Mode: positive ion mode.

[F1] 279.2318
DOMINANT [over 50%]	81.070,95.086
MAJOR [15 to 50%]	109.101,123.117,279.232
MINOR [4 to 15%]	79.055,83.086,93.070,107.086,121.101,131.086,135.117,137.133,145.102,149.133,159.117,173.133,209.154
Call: [M+H]+ of FA 18:3, C18H30O2; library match, given at the level the spectrum supports. The chain is known only by its carbons and double bonds. Compound class: fatty acid. Observed at 12.3 min.

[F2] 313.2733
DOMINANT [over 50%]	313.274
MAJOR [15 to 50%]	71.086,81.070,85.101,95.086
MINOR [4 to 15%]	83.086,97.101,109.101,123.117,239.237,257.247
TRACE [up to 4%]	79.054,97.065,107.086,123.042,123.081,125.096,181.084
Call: Fragment formulas: 95.086 C7H11+, 85.101 C6H13+, 81.070 C6H9+, 71.086 C5H11+. The ion is C19H37O3+. Observed at 12.2 min.

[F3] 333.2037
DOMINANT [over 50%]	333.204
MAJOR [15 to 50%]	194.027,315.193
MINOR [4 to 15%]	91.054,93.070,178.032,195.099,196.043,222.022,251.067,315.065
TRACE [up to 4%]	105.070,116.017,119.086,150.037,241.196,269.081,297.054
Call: Ion C18H30NaO4+, likely [M+Na]+ of C18H30O4; structure open. Observed at 12.3 min.

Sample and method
Species: Solanum lycopersicum
Acquired on: Q Exactive
Material: Seed
Method: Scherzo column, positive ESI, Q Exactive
Extract: methanol-water (1:1)
Dataset: Tomato Endophyte Positive Mode
Repository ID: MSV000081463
